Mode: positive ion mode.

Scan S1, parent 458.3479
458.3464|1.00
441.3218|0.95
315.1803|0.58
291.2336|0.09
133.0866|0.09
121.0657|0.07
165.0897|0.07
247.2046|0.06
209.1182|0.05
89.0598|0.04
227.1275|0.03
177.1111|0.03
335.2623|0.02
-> Ion C25H48NO6+, likely [M+NH4]+ of C25H44O6; structure open. Class: Benzene and substituted derivatives. Eluted at 82 s.
Structure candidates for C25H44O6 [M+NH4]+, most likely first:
- 50% CCCCCCC(C)(C)c1ccc(OCCOCCOCCOCCOCCO)cc1
- 6% CCCCCCCCCc1ccc(OCCOCCOCCOCCOCCO)cc1
- 4% CCC(C)CCC(CC)c1ccc(OCCOCCOCCOCCOCCO)cc1
- 4% CCCCCC(C)(CC)c1ccc(OCCOCCOCCOCCOCCO)cc1
- 36% something else
Annotated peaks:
- 121.0657 = C8H9O+
- 209.1182 = C12H17O3+
- 315.1803 = C16H27O6+
- 441.3218 = C25H45O6+ (loss of NH3)
- 458.3464 = precursor

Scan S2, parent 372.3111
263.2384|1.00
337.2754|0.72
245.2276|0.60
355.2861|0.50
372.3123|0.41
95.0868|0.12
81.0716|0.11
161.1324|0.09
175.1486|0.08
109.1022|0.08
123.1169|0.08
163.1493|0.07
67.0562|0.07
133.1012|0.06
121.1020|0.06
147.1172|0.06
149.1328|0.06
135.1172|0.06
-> [M+NH4]+ of C21H38O4. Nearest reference: MG 18:2; the fit is partial. (monoacylglycerol). Eluted at 136 s.
Annotated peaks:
- 95.0868 = C7H11+
- 109.1022 = C8H13+
- 121.1020 = C9H13+
- 123.1169 = C9H15+
- 133.1012 = C10H13+
- 135.1172 = C10H15+
- 147.1172 = C11H15+
- 149.1328 = C11H17+
- 161.1324 = C12H17+
- 163.1493 = C12H19+
- 175.1486 = C13H19+
- 245.2276 = C18H29+
- 263.2384 = C18H31O+
- 337.2754 = C21H37O3+ (loss of H2O + NH3)
- 372.3123 = precursor

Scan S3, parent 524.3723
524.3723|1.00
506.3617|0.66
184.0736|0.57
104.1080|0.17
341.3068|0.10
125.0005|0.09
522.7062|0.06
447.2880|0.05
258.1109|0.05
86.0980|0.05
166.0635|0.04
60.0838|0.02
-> [M+H]+ of LPC 18:0, C26H54NO7P (rule-based lipid annotation). Eluted at 144 s.
Annotated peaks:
- 104.1080 = C5H14NO+
- 125.0005 = C2H6O4P+
- 166.0635 = C5H13NO3P+
- 184.0736 = C5H15NO4P+
- 258.1109 = C8H21NO6P+
- 341.3068 = C21H41O3+
- 447.2880 = C23H44O6P+ (loss of C3H11NO)
- 506.3617 = C26H53NO6P+ (loss of H2O)
- 524.3723 = precursor

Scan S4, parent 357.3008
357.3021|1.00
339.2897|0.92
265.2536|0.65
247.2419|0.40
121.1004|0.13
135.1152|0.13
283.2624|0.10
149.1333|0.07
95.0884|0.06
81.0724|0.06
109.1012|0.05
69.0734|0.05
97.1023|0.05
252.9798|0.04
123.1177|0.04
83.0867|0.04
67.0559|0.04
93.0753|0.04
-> C21H40O4, seen as [M+H]+: MG 18:1. Compound class: monoacylglycerol. Eluted at 164 s.
Annotated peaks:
- 83.0867 = C6H11+
- 97.1023 = C7H13+
- 109.1012 = C8H13+
- 123.1177 = C9H15+
- 149.1333 = C11H17+
- 247.2419 = C18H31+
- 265.2536 = C18H33O+ (loss of C3H8O3)
- 339.2897 = C21H39O3+ (loss of H2O)
- 357.3021 = precursor

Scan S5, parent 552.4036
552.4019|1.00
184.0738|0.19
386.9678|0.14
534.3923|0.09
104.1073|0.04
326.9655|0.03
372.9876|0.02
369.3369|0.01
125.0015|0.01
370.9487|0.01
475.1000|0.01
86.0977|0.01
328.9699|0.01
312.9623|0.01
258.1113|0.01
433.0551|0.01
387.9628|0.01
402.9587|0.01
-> Level 3: LPC 20:0 | C28H58NO7P | [M+H]+. Eluted at 204 s.
Annotated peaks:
- 104.1073 = C5H14NO+
- 125.0015 = C2H6O4P+
- 184.0738 = C5H15NO4P+
- 369.3369 = C23H45O3+
- 534.3923 = C28H57NO6P+ (loss of H2O)
- 552.4019 = precursor

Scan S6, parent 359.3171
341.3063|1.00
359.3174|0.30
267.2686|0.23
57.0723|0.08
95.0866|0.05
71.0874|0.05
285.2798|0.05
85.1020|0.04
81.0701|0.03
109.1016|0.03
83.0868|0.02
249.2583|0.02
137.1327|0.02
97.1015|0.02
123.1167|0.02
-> Tentative: MG 18:0 (C21H42O4, [M+H]+). (monoacylglycerol). Eluted at 210 s.
Annotated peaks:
- 81.0701 = C6H9+
- 83.0868 = C6H11+
- 85.1020 = C6H13+
- 95.0866 = C7H11+
- 97.1015 = C7H13+
- 109.1016 = C8H13+
- 123.1167 = C9H15+
- 137.1327 = C10H17+
- 249.2583 = C18H33+
- 267.2686 = C18H35O+ (loss of C3H8O3)
- 285.2798 = C18H37O2+ (loss of C3H6O2)
- 341.3063 = C21H41O3+ (loss of H2O)
- 359.3174 = precursor

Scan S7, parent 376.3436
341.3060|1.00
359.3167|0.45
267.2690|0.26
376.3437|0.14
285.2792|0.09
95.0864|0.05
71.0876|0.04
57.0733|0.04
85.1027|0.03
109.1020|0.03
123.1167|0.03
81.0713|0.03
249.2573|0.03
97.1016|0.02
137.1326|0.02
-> The ion is C21H46NO4+. Class: Glycerolipids. Eluted at 211 s.
Annotated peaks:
- 95.0864 = C7H11+
- 267.2690 = C18H35O+
- 285.2792 = C18H37O2+ (loss of C3H9NO2)
- 341.3060 = C21H41O3+ (loss of H2O + NH3)
- 359.3167 = C21H43O4+ (loss of NH3)
- 376.3437 = precursor

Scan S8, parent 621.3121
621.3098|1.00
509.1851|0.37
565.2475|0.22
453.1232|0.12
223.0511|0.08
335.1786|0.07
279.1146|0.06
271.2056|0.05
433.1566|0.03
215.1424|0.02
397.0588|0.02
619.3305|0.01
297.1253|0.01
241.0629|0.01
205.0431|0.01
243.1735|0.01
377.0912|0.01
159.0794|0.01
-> Ion C33H51O7P2+, likely [M+H]+ of C33H50O7P2; structure open. Class: Benzene and substituted derivatives. Eluted at 278 s.
Structure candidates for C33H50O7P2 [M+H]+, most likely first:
- 30% CC(C)(C)c1ccc(OP2OCC3(CO2)COP(=O)(Oc2ccc(C(C)(C)C)cc2C(C)(C)C)OC3)c(C(C)(C)C)c1
- 4% CC(C)(C)c1ccc(OP2(=O)OCC3(CO2)COP(=O)(c2ccc(C(C)(C)C)cc2C(C)(C)C)OC3)c(C(C)(C)C)c1 (in silico)
- 66% something else
Annotated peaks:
- 223.0511 = C4H17O6P2+
- 271.2056 = C19H27O+
- 433.1566 = C19H31O7P2+
- 453.1232 = C21H27O7P2+
- 509.1851 = C25H35O7P2+
- 565.2475 = C29H43O7P2+ (loss of C4H8)
- 621.3098 = precursor

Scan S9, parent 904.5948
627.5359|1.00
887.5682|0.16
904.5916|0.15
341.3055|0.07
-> Ion C47H87NO13P+, likely [M+NH4]+ of C47H83O13P; structure open. Class: Glycerophospholipids. Eluted at 348 s.
Annotated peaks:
- 341.3055 = C21H41O3+
- 627.5359 = C41H71O4+
- 887.5682 = C47H84O13P+ (loss of NH3)
- 904.5916 = precursor

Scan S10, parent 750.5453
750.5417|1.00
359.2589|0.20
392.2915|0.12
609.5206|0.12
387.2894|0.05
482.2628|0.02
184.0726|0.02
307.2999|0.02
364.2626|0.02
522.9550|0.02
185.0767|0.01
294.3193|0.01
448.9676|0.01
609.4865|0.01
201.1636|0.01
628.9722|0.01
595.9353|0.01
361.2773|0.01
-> The ion is C43H77NO7P+. Class: Glycerophospholipids. Eluted at 417 s.
Annotated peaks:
- 201.1636 = C15H21+
- 307.2999 = C21H39O+
- 359.2589 = C23H35O3+
- 361.2773 = C23H37O3+
- 364.2626 = C18H39NO4P+
- 387.2894 = C25H39O3+
- 392.2915 = C24H40O4+•
- 750.5417 = precursor

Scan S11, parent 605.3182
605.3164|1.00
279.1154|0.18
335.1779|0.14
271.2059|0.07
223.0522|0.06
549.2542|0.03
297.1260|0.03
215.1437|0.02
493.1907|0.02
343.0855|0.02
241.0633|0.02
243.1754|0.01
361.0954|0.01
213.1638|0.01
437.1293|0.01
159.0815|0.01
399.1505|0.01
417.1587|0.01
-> [M+H]+ of C33H50O6P2. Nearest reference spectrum Bis (2,4-di-tert-butylphenyl) pentaerythritol diphosphite, CC(C)(C)c1ccc(OP2OCC3(CO2)COP(Oc2ccc(C(C)(C)C)cc2C(C)(C)C)OC3)c(C(C)(C)C)c1; the fit is partial, so an isomer is as likely. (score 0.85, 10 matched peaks). Eluted at 431 s.
Annotated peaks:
- 159.0815 = C11H11O+
- 213.1638 = C16H21+
- 215.1437 = C15H19O+
- 223.0522 = C11H12O3P+
- 243.1754 = C17H23O+
- 271.2059 = C19H27O+
- 605.3164 = precursor

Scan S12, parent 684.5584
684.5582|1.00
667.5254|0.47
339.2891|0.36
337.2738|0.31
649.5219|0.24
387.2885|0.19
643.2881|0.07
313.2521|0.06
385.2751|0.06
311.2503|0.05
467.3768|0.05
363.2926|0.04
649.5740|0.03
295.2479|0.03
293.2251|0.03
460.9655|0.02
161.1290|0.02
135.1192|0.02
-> diacylglycerol; DG 40:7; C43H70O5; [M+NH4]+. Eluted at 438 s.
Annotated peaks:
- 313.2521 = C22H33O+
- 337.2738 = C21H37O3+
- 339.2891 = C21H39O3+
- 363.2926 = C23H39O3+
- 385.2751 = C25H37O3+
- 467.3768 = C28H51O5+
- 649.5219 = C43H69O4+ (loss of H2O + NH3)
- 684.5582 = precursor

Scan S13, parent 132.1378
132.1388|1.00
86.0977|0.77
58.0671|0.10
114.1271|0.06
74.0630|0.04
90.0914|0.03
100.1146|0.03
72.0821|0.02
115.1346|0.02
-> Ion C7H18NO+, likely [M+H]+ of C7H17NO; structure open. Class: Organonitrogen compounds. Eluted at 450 s.
Annotated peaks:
- 86.0977 = C5H12N+ (loss of C2H6O)
- 90.0914 = C4H12NO+ (loss of C3H6)
- 132.1388 = precursor

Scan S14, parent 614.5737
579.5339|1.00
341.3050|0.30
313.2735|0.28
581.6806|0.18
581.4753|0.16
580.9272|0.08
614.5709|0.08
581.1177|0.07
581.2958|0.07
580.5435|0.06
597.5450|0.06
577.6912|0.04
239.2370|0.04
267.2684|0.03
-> Head-group and chain ions give diacylglycerol: DG 16:0_18:0, C37H72O5, [M+NH4]+. Eluted at 505 s.
Annotated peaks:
- 313.2735 = C19H37O3+
- 341.3050 = C21H41O3+
- 579.5339 = C37H71O4+ (loss of H2O + NH3)
- 597.5450 = C37H73O5+ (loss of NH3)
- 614.5709 = precursor

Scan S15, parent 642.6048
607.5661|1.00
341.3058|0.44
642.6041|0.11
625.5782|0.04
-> DG 18:0_18:0, C39H76O5, [M+NH4]+; diacylglycerol by its class-specific fragments. Eluted at 523 s.
Annotated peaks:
- 341.3058 = C21H41O3+
- 607.5661 = C39H75O4+ (loss of H2O + NH3)
- 625.5782 = C39H77O5+ (loss of NH3)
- 642.6041 = precursor

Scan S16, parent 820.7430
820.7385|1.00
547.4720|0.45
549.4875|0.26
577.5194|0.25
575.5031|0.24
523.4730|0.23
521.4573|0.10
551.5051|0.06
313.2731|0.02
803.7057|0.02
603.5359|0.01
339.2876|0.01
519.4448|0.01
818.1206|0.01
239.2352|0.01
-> triacylglycerol; TG 48:2; C51H94O6; [M+NH4]+. Eluted at 609 s.
Annotated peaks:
- 313.2731 = C19H37O3+
- 521.4573 = C33H61O4+
- 523.4730 = C33H63O4+
- 547.4720 = C35H63O4+
- 549.4875 = C35H65O4+
- 551.5051 = C35H67O4+
- 575.5031 = C37H67O4+
- 577.5194 = C37H69O4+
- 820.7385 = precursor

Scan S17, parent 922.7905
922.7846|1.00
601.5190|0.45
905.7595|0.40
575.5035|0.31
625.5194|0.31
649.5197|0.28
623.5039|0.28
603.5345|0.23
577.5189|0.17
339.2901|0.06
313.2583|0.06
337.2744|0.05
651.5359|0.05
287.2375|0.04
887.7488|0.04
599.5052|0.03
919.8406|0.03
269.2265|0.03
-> [M+NH4]+ of TG 56:7, C59H100O6 (rule-based lipid annotation). Eluted at 610 s.
Annotated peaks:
- 269.2265 = C20H29+
- 287.2375 = C20H31O+
- 337.2744 = C21H37O3+
- 339.2901 = C21H39O3+
- 575.5035 = C37H67O4+
- 577.5189 = C37H69O4+
- 599.5052 = C39H67O4+
- 601.5190 = C39H69O4+
- 603.5345 = C39H71O4+
- 623.5039 = C41H67O4+
- 625.5194 = C41H69O4+
- 649.5197 = C43H69O4+
- 651.5359 = C43H71O4+
- 887.7488 = C59H99O5+ (loss of H2O + NH3)
- 905.7595 = C59H101O6+ (loss of NH3)
- 922.7846 = precursor

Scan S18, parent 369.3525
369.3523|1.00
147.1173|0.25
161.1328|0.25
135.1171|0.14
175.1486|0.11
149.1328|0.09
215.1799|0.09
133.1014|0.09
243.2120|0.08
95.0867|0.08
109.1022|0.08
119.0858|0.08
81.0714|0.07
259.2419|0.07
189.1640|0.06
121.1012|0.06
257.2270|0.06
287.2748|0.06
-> The ion is C27H45+. Class: Steroids and steroid derivatives. Eluted at 634 s.
Annotated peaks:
- 81.0714 = C6H9+
- 95.0867 = C7H11+
- 109.1022 = C8H13+
- 119.0858 = C9H11+
- 121.1012 = C9H13+
- 133.1014 = C10H13+
- 135.1171 = C10H15+
- 147.1173 = C11H15+
- 149.1328 = C11H17+
- 161.1328 = C12H17+
- 175.1486 = C13H19+
- 189.1640 = C14H21+
- 215.1799 = C16H23+
- 243.2120 = C18H27+
- 257.2270 = C19H29+
- 259.2419 = C19H31+
- 287.2748 = C21H35+ (loss of C6H10)
- 369.3523 = precursor

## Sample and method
Run type: pooled QC
Dataset: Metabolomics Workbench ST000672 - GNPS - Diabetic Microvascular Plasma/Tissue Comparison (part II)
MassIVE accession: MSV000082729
